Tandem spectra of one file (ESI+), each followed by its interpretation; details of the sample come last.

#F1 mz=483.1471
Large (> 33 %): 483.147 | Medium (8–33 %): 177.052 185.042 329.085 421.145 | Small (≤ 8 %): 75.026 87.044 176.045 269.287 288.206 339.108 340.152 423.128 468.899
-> Main product ions: 421.145 C19H26NaO9+, 339.108 C16H19O8+, 329.085 C12H18NaO9+, 185.042 C6H10NaO5+, 177.052 C8H10NaO3+, 87.044 C4H7O2+. C20H28NaO12+; most likely C20H28O12 as [M+Na]+. No structure assigned. Class: Saccharolipids. Elutes at 2.6 min.
Possible structures for C20H28O12 [M+Na]+ (probability): COc1ccc(OC2OC(COC(=O)CC(C)(O)CC(=O)O)C(O)C(O)C2O)cc1OC: 18%; something else: 82%

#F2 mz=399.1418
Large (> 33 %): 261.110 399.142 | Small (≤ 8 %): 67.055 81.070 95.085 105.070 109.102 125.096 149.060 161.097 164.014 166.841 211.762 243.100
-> Fragment formulas: 261.110 C13H18NaO4+, 243.100 C13H16NaO3+, 125.096 C8H13O+, 109.102 C8H13+, 95.085 C7H11+, 81.070 C6H9+. C20H24NaO7+; most likely C20H24O7 as [M+Na]+. No structure assigned. Class: Benzene and substituted derivatives. Elutes at 3.9 min.
Possible structures for C20H24O7 [M+Na]+ (probability): Tripdiolide, CC(C)C12OC1C1OC13C1(C)CC(O)C4=C(COC4=O)C1CC1OC13C2O: 25%; Triptolidenol, CC(C)(O)C12OC1C1OC13C1(C)CCC4=C(COC4=O)C1CC1OC13C2O: 3%; something else: 72%

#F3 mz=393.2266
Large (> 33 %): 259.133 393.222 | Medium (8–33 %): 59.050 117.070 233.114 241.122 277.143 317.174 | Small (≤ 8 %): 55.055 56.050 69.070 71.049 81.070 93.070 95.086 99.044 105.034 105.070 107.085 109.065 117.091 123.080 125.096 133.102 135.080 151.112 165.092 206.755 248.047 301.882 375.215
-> Precursor ion composition C22H33O6+; no structure assigned. Elutes at 4.0 min.

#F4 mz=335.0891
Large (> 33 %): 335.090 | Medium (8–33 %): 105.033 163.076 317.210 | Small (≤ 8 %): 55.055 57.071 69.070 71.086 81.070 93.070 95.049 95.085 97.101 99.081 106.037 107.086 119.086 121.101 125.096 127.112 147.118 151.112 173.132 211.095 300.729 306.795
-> Composition C18H16NaO5+; not identified further. Another ion of the same compound would help confirm this. Elutes at 4.4 min.

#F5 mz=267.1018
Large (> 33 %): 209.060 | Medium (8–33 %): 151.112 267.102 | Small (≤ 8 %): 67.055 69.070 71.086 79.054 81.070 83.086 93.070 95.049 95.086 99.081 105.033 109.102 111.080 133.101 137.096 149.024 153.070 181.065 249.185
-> Assigned ions: 209.060 C14H9O2+, 153.070 C12H9+, 149.024 C8H5O3+. Composition C17H15O3+; not identified further. Elutes at 4.5 min.

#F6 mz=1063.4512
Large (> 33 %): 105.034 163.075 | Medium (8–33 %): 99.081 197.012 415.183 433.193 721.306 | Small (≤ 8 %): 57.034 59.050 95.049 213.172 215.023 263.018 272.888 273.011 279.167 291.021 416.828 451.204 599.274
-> No annotation. Elutes at 5.4 min.

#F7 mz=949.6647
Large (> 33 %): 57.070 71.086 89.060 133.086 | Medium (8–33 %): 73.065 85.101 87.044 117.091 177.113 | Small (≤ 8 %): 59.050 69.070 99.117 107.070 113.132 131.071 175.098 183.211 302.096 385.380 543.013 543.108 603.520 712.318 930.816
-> Main product ions: 133.086 C6H13O3+, 89.060 C4H9O2+, 87.044 C4H7O2+, 85.101 C6H13+, 71.086 C5H11+, 57.070 C4H9+. Composition C47H97O18+; not identified further. Elutes at 5.8 min.

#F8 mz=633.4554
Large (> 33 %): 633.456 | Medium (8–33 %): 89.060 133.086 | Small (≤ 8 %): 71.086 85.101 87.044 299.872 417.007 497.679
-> C32H66NaO10+; most likely C32H66O10 as [M+Na]+. No structure assigned. Class: Organooxygen compounds. Another ion of the same compound would help confirm this. Elutes at 6.2 min.

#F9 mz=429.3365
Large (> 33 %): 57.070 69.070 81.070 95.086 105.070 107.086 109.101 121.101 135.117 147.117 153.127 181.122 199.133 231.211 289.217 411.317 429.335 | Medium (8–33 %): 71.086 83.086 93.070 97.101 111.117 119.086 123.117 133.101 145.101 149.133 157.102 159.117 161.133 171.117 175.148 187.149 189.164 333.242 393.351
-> Best ion formula, uncertain: C28H45O3+. Another ion of the same compound would help confirm this. Elutes at 6.5 min.

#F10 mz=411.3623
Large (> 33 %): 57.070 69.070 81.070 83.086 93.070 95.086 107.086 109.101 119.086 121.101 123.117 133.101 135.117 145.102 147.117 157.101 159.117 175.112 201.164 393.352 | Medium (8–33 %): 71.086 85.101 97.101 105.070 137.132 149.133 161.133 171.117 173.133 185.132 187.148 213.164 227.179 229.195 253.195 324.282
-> Fragments: 393.352 C29H45+, 121.101 C9H13+, 109.101 C8H13+, 95.086 C7H11+. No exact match. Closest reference: ergocalciferol, C=C1CCC(O)CC1=CC=C1CCCC2(C)C1CCC2C(C)C=CC(C)C(C)C ([M+H]+ 397.3465), shifted by +14.0157 (+CH2). So [M+H]+ of C29H46O. Most simply one more CH2 (methylated form or homolog), position undetermined. The scaffold is a hypothesis. Elutes at 6.6 min.

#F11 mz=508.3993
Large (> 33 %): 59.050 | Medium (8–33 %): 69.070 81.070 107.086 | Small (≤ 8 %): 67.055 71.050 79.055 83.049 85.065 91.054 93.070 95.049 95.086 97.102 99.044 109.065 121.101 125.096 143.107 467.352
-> Main product ions: 81.070 C6H9+, 59.050 C3H7O+. The ion is best explained as C30H54NO5+. Elutes at 7.1 min.

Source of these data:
Organism: Homo sapiens
MS platform: Q Exactive
Extract: ethanol-water (1:1)
Method: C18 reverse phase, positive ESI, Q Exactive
Time: day 6
Material: skin swab
Treatment: bacteriophage therapy with antibiotics
Clinical group: Staphylococcus aureus device infection
Dataset: Bacteriophage
